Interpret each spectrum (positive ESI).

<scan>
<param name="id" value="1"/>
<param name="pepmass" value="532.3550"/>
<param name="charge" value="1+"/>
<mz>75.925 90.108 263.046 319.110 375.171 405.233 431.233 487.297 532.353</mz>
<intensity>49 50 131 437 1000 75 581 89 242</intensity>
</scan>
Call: Unknown. It comes off at 6.0 min.

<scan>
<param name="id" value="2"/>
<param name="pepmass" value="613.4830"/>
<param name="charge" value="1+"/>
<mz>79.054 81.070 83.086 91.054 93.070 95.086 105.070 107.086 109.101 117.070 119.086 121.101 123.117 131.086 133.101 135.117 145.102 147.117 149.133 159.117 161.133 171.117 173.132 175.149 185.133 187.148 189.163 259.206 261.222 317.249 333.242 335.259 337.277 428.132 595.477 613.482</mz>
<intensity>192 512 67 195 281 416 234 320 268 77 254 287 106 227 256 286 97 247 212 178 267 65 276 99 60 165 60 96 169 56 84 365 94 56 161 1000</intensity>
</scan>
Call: Likely formula C39H64O5 ([M+H]+, ion C39H65O5+). (p = 0.95). It comes off at 6.1 min.
Fragment ions: 79.054 C6H7+ | 81.070 C6H9+ | 83.086 C6H11+ | 91.054 C7H7+ | 93.070 C7H9+ | 95.086 C7H11+ | 105.070 C8H9+ | 107.086 C8H11+ | 109.101 C8H13+ | 117.070 C9H9+ | 119.086 C9H11+ | 121.101 C9H13+ | 123.117 C9H15+ | 131.086 C10H11+ | 133.101 C10H13+ | 135.117 C10H15+ | 145.102 C11H13+ | 147.117 C11H15+ | 149.133 C11H17+ | 159.117 C12H15+ | 161.133 C12H17+ | 171.117 C13H15+ | 173.132 C13H17+ | 175.149 C13H19+ | 185.133 C14H17+ | 187.148 C14H19+ | 189.163 C14H21+ | 259.206 C18H27O+ | 261.222 C18H29O+ | 333.242 C21H33O3+ | 335.259 C21H35O3+ | 613.482 C39H65O5+ precursor

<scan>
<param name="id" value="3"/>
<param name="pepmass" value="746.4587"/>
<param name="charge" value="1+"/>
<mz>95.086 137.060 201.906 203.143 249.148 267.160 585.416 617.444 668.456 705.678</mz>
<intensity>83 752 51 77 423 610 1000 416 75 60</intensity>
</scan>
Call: No confident match or formula. It comes off at 6.4 min.

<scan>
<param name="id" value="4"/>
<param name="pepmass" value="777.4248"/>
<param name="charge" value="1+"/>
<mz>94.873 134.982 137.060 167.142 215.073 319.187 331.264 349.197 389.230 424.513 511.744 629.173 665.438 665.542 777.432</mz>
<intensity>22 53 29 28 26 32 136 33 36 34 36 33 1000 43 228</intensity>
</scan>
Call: No confident match or formula. It comes off at 6.5 min.

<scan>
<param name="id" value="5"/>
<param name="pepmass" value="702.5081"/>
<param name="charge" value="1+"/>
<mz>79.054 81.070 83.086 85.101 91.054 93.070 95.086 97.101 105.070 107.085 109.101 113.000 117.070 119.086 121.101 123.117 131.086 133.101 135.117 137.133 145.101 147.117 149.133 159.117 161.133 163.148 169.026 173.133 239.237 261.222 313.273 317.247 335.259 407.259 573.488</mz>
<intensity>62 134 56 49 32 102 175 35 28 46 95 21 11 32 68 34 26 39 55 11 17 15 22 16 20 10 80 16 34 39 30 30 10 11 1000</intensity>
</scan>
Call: Ion formula C38H73NO8P+; adduct and structure open. (p = 0.99). It comes off at 6.9 min.
Fragment ions: 79.054 C6H7+ | 81.070 C6H9+ | 83.086 C6H11+ | 85.101 C6H13+ | 93.070 C7H9+ | 95.086 C7H11+ | 107.085 C8H11+ | 109.101 C8H13+ | 121.101 C9H13+ | 135.117 C10H15+ | 169.026 C4H10O5P+ | 573.488 C37H65O4+ (loss of CH8NO4P)

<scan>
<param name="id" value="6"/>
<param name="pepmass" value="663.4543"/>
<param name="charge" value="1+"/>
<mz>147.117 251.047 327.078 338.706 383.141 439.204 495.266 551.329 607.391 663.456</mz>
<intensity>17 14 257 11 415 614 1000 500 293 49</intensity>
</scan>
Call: C42H63O4P, seen as [M+H]+. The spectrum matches Tris(2,4-di-tert-butylphenyl)phosphate, CC(C)(C)c1ccc(OP(=O)(Oc2ccc(C(C)(C)C)cc2C(C)(C)C)Oc2ccc(C(C)(C)C)cc2C(C)(C)C)c(C(C)(C)C)c1 (MSI level 2). Regioisomers cannot be ruled out by MS2. It comes off at 7.5 min.
Fragment ions: 383.141 C22H24O4P+ | 439.204 C26H32O4P+ | 495.266 C30H40O4P+ (loss of C12H24) | 551.329 C34H48O4P+ (loss of C8H16) | 607.391 C38H56O4P+ (loss of C4H8) | 663.456 C42H64O4P+ precursor

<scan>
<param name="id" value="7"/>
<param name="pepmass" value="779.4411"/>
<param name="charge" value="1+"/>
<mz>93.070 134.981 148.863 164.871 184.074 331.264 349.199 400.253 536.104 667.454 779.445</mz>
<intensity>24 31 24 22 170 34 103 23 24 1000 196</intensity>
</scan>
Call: No confident match or formula. It comes off at 7.6 min.

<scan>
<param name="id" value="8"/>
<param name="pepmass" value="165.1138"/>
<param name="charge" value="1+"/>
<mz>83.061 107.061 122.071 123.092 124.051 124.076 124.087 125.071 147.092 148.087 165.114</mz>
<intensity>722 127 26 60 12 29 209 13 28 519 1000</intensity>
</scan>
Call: Ion formula C8H13N4+; adduct and structure open. (p = 1.00). It comes off at 7.6 min.
Fragment ions: 83.061 C4H7N2+ (loss of C4H6N2) | 107.061 C6H7N2+ (loss of C2H6N2) | 123.092 C7H11N2+ (loss of CH2N2) | 124.087 C6H10N3+ (loss of C2H3N) | 148.087 C8H10N3+ (loss of NH3) | 165.114 C8H13N4+ precursor

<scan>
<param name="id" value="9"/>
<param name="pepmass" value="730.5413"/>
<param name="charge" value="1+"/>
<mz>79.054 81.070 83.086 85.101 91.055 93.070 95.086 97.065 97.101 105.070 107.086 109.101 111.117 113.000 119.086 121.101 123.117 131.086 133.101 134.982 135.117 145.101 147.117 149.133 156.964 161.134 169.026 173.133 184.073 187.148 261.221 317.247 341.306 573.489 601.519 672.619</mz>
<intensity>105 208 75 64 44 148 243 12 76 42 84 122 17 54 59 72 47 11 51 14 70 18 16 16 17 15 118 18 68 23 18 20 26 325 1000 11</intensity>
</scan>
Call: Ion formula C40H77NO8P+; adduct and structure open. (p = 0.95). It comes off at 7.7 min.
Fragment ions: 79.054 C6H7+ | 81.070 C6H9+ | 83.086 C6H11+ | 85.101 C6H13+ | 91.055 C7H7+ | 93.070 C7H9+ | 95.086 C7H11+ | 97.101 C7H13+ | 105.070 C8H9+ | 107.086 C8H11+ | 109.101 C8H13+ | 113.000 CH6O4P+ | 119.086 C9H11+ | 121.101 C9H13+ | 123.117 C9H15+ | 133.101 C10H13+ | 135.117 C10H15+ | 169.026 C4H10O5P+ | 184.073 C5H15NO4P+ | 573.489 C37H65O4+ (loss of C3H12NO4P) | 601.519 C39H69O4+ (loss of CH8NO4P)

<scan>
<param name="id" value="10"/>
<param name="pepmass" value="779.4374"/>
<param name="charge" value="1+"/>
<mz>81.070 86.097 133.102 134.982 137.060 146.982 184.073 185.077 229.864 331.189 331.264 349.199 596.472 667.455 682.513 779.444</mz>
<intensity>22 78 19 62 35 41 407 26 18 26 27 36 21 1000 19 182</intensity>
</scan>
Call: Unknown. It comes off at 7.7 min.

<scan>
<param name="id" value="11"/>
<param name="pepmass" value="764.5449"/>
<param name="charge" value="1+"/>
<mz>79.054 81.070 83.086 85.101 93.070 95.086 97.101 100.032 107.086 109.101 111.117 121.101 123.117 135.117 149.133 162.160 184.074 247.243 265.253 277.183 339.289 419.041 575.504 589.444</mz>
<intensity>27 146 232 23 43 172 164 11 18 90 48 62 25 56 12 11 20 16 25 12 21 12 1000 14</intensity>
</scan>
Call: Level 3: PG 34:2 | C40H75O10P | [M+NH4]+. Sum composition; the individual chains are not resolved. It comes off at 7.7 min.
Fragment ions: 81.070 C6H9+ | 83.086 C6H11+ | 93.070 C7H9+ | 95.086 C7H11+ | 97.101 C7H13+ | 109.101 C8H13+ | 111.117 C8H15+ | 121.101 C9H13+ | 135.117 C10H15+ | 575.504 C37H67O4+ (loss of C3H12NO6P)

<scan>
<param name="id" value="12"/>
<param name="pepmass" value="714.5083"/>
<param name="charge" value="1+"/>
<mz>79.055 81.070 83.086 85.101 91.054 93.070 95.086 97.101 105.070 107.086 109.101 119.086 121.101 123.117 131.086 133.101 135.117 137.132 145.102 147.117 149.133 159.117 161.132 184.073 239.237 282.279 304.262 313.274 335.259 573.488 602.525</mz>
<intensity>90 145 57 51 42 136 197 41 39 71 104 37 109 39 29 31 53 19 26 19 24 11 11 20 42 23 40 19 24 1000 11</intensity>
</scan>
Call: PE 34:3, C39H72NO8P, [M+H]+; phosphatidylethanolamine by its class-specific fragments. It comes off at 7.7 min.
Fragment ions: 79.055 C6H7+ | 81.070 C6H9+ | 83.086 C6H11+ | 85.101 C6H13+ | 91.054 C7H7+ | 93.070 C7H9+ | 95.086 C7H11+ | 97.101 C7H13+ | 107.086 C8H11+ | 109.101 C8H13+ | 121.101 C9H13+ | 135.117 C10H15+ | 239.237 C16H31O+ | 573.488 C37H65O4+ (loss of C2H8NO4P)

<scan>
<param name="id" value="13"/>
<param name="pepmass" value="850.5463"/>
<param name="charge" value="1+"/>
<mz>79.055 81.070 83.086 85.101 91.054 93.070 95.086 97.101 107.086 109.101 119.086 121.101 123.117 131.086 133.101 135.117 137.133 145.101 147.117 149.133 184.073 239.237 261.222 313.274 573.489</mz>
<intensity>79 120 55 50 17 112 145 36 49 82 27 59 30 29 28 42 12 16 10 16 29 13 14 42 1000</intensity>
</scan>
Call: Fragments are those of a phosphatidylinositol. Mass fits PI 34:3, C43H77O13P, as [M+NH4]+. Only the total of carbons and double bonds is known. It comes off at 7.7 min.
Fragment ions: 79.055 C6H7+ | 81.070 C6H9+ | 83.086 C6H11+ | 85.101 C6H13+ | 93.070 C7H9+ | 95.086 C7H11+ | 107.086 C8H11+ | 109.101 C8H13+ | 121.101 C9H13+ | 135.117 C10H15+ | 313.274 C19H37O3+ | 573.489 C37H65O4+

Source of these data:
Species: Cucumis melo (melon)
MS platform: Q Exactive
This injection: treatment: co-inoculation Pseudomonas chlororaphis 1606 + Bacillus subtilis triple mutant; time: 5 days; material: leaves
Study: bacterized leaves
Tags: Leaves changes after bacterization
